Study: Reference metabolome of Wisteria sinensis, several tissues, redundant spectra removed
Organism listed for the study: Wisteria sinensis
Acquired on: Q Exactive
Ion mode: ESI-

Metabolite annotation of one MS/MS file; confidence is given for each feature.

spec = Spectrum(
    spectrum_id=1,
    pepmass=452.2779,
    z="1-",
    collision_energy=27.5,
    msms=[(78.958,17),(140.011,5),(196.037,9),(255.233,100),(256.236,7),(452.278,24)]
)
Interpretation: Level 3: LPE 16:0 | C21H44NO7P | [M-H]-. The spectrum gives chain length, not branching or attachment site.
Peak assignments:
- 255.233 C16H31O2-
- 452.278 C21H43NO7P- (precursor)

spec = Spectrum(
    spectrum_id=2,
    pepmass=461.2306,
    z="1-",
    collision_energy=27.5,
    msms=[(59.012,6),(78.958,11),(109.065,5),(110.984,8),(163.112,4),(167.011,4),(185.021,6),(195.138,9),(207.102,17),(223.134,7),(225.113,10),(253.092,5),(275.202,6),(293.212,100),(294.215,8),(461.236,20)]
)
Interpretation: Likely formula C22H39O8P ([M-H]-, ion C22H38O8P-). Class: Glycerophospholipids.
Peak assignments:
- 167.011 C4H8O5P-
- 185.021 C4H10O6P-
- 223.134 C13H19O3-
- 225.113 C12H17O4-
- 275.202 C18H27O2-
- 293.212 C18H29O3-
- 461.236 C22H38O8P- (precursor)
Candidates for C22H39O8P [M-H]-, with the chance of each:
- CCC=CCC1OC1CC=CCCCCCCCC(=O)OCC(O)COP(=O)(O)OC (in silico) 0.06
- CCC=CCC(O)C=CC=CCCCCCCCC(=O)OCC(O)COP(=O)(O)OC (in silico) 0.04
- CCC=CCC(O)C=CC=CCCCCCCCC(=O)OC(CO)COP(=O)(O)OC (in silico) 0.03
- not listed 0.87

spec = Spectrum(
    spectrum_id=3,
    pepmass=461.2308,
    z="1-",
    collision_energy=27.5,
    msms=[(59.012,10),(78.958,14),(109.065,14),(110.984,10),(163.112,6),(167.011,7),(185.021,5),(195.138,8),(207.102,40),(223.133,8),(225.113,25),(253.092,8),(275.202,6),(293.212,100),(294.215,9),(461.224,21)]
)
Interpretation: Likely formula C22H39O8P ([M-H]-, ion C22H38O8P-).
Peak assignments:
- 167.011 C4H8O5P-
- 185.021 C4H10O6P-
- 207.102 C12H15O3-
- 223.133 C13H19O3-
- 225.113 C12H17O4-
- 275.202 C18H27O2-
- 293.212 C18H29O3-
Candidates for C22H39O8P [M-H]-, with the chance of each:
- CCC=CCC1OC1CC=CCCCCCCCC(=O)OCC(O)COP(=O)(O)OC (in silico) 0.06
- CCC=CCC(O)C=CC=CCCCCCCCC(=O)OCC(O)COP(=O)(O)OC (in silico) 0.04
- CCC=CCC(O)C=CC=CCCCCCCCC(=O)OC(CO)COP(=O)(O)OC (in silico) 0.03
- not listed 0.87

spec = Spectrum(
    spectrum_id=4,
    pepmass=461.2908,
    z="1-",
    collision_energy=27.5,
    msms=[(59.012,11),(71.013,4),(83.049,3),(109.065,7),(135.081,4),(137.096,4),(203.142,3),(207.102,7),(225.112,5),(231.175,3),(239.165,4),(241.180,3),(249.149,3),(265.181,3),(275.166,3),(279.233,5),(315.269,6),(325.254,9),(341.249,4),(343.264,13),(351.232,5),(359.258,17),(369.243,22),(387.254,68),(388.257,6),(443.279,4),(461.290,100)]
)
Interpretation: Ion formula C27H41O6-; adduct and structure open. Class: Steroids and steroid derivatives.
Peak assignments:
- 207.102 C12H15O3-
- 231.175 C16H23O-
- 239.165 C14H23O3-
- 265.181 C16H25O3-
- 275.166 C17H23O3-
- 279.233 C18H31O2-
- 315.269 C22H35O-
- 325.254 C23H33O-
- 341.249 C23H33O2-
- 343.264 C23H35O2-
- 359.258 C23H35O3-
- 369.243 C24H33O3-
- 387.254 C24H35O4-
- 443.279 C27H39O5-
- 461.290 C27H41O6- (precursor)

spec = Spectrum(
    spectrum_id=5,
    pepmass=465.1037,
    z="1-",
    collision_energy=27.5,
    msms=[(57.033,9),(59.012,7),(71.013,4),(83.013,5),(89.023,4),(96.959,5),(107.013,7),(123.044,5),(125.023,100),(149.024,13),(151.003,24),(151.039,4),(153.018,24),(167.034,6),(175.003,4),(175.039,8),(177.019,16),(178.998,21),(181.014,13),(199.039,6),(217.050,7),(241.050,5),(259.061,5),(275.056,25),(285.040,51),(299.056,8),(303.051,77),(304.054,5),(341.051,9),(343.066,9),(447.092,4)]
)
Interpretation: Taxifolin 7-glucoside, C21H22O12, [M-H]-, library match (level 2). SMILES O=C1c2c(O)cc(OC3OC(CO)C(O)C(O)C3O)cc2OC(c2ccc(O)c(O)c2)C1O Regioisomers cannot be ruled out by MS2.
Peak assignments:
- 149.024 C8H5O3-
- 151.039 C8H7O3-
- 177.019 C9H5O4-
- 181.014 C8H5O5-
- 199.039 C12H7O3-
- 217.050 C12H9O4-
- 241.050 C14H9O4-
- 259.061 C14H11O5-
- 275.056 C14H11O6-
- 285.040 C15H9O6-
- 299.056 C16H11O6-
- 303.051 C15H11O7-
- 341.051 C14H13O10-
- 343.066 C14H15O10-

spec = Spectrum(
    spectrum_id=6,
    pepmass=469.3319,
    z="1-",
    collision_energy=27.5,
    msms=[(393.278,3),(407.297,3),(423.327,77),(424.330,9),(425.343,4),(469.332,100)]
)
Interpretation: Ion formula C30H45O4-; adduct and structure open. Class: Prenol lipids.
Peak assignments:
- 407.297 C28H39O2-
- 423.327 C29H43O2-
- 425.343 C29H45O2-
- 469.332 C30H45O4- (precursor)

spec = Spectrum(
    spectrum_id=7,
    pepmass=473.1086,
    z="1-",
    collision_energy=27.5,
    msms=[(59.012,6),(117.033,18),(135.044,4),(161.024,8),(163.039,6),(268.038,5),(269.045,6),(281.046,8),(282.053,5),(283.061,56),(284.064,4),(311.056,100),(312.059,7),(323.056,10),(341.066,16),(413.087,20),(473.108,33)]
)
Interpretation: Ion formula C23H21O11-; adduct and structure open. Class: Flavonoids.
Peak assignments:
- 269.045 C15H9O5-
- 281.046 C16H9O5-
- 283.061 C16H11O5-
- 311.056 C17H11O6-
- 323.056 C18H11O6-
- 341.066 C18H13O7-
- 413.087 C21H17O9-
- 473.108 C23H21O11- (precursor)

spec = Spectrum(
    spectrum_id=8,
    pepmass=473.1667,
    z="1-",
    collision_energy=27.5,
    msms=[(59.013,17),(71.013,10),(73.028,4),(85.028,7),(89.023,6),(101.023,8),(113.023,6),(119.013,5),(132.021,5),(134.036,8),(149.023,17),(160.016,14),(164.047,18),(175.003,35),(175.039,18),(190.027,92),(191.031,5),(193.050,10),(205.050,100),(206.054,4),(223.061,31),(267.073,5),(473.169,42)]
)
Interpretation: Likely formula C21H30O12 ([M-H]-, ion C21H29O12-).
Peak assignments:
- 190.027 C10H6O4-•
- 193.050 C10H9O4-
- 205.050 C11H9O4-
- 223.061 C11H11O5-
- 267.073 C9H15O9-
- 473.169 C21H29O12- (precursor)

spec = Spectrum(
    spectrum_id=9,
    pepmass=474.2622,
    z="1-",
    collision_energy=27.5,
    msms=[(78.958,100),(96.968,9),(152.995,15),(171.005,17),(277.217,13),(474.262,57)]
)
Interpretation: lysophosphatidylethanolamine; LPE 18:3; C23H42NO7P; [M-H]-. The chain is known only by its carbons and double bonds.
Peak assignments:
- 277.217 C18H29O2-
- 474.262 C23H41NO7P- (precursor)

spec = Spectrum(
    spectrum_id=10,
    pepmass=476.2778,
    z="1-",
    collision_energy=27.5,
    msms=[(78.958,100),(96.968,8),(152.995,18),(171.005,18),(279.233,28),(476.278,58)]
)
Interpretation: Lipid: LPE 18:2 (C23H44NO7P, [M-H]-).
Peak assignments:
- 279.233 C18H31O2-
- 476.278 C23H43NO7P- (precursor)

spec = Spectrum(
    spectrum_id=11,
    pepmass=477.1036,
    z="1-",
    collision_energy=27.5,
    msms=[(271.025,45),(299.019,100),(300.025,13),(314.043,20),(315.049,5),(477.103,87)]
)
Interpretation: Isorhamnetin-3-O-glucoside, COc1cc(-c2oc3cc(O)cc(O)c3c(=O)c2OC2OC(CO)C(O)C(O)C2O)ccc1O or a close isomer (C22H22O12, [M-H]-).
Peak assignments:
- 314.043 C16H10O7-•
- 477.103 C22H21O12- (precursor)
Candidates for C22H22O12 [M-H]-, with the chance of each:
- Tamarixin, COc1ccc(-c2oc3cc(O)cc(O)c3c(=O)c2OC2OC(CO)C(O)C(O)C2O)cc1O 0.21
- Isorhamnetin-3-O-glucoside, COc1cc(-c2oc3cc(O)cc(O)c3c(=O)c2OC2OC(CO)C(O)C(O)C2O)ccc1O 0.09
- not listed 0.70

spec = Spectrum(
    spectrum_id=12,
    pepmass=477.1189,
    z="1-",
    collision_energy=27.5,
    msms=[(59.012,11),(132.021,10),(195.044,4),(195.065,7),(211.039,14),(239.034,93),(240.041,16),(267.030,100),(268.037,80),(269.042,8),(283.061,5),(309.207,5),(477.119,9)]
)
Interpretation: Likely formula C26H22O9 ([M-H]-, ion C26H21O9-).
Peak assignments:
- 195.044 C13H7O2-
- 195.065 C10H11O4-
- 211.039 C13H7O3-
- 268.037 C15H8O5-•
- 283.061 C16H11O5-
- 477.119 C26H21O9- (precursor)

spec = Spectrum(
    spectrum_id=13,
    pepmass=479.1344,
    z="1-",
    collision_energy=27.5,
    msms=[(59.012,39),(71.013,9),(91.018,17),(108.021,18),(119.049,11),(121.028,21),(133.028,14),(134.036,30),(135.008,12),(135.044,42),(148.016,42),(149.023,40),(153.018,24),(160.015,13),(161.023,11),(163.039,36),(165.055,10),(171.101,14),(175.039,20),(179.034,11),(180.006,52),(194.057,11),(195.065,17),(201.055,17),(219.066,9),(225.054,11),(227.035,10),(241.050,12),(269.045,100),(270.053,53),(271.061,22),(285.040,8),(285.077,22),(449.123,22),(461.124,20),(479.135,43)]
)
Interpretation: Formula C20H17FN10O4 ([M-H]-), rings plus double bonds: 17. No structure assigned.
Peak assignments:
- 91.018 C4HN3-•
- 121.028 C5H3N3O-•
- 134.036 C6H4N3O-
- 194.057 C8H8N3O3-
- 225.054 C7H6FN6O2-
- 285.077 C10H6FN10-
- 449.123 C19H14FN10O3-
- 461.124 C20H14FN10O3-
- 479.135 C20H16FN10O4- (precursor)

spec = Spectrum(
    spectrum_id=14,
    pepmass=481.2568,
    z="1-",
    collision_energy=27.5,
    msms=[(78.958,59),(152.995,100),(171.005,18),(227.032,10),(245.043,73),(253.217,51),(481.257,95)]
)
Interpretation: [M-H]- of LPG 16:1, C22H43O9P (rule-based lipid annotation).
Peak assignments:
- 245.043 C6H14O8P-
- 253.217 C16H29O2-
- 481.257 C22H42O9P- (precursor)

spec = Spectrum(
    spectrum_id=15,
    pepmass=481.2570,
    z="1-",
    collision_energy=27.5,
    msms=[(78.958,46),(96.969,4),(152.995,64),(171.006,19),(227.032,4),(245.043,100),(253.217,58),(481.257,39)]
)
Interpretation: LPG 16:1, C22H43O9P, [M-H]-; lysophosphatidylglycerol by its class-specific fragments.
Peak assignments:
- 227.032 C6H12O7P-
- 245.043 C6H14O8P-
- 253.217 C16H29O2-
- 481.257 C22H42O9P- (precursor)

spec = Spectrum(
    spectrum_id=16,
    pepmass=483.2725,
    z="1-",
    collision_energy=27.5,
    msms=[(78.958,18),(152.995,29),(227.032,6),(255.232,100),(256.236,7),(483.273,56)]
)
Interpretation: Lipid: LPG 16:0 (C22H45O9P, [M-H]-).
Peak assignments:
- 255.232 C16H31O2-
- 483.273 C22H44O9P- (precursor)

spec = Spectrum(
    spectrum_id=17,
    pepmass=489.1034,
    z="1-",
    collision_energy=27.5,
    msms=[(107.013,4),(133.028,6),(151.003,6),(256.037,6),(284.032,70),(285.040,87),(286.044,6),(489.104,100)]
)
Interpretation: Likely formula C23H22O12 ([M-H]-, ion C23H21O12-).
Peak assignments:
- 284.032 C15H8O6-•
- 285.040 C15H9O6-
- 489.104 C23H21O12- (precursor)

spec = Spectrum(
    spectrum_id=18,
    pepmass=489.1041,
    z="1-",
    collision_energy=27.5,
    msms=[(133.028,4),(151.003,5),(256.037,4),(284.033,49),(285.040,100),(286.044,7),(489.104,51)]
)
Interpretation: Likely formula C23H22O12 ([M-H]-, ion C23H21O12-).
Peak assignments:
- 284.033 C15H8O6-•
- 285.040 C15H9O6-
- 489.104 C23H21O12- (precursor)
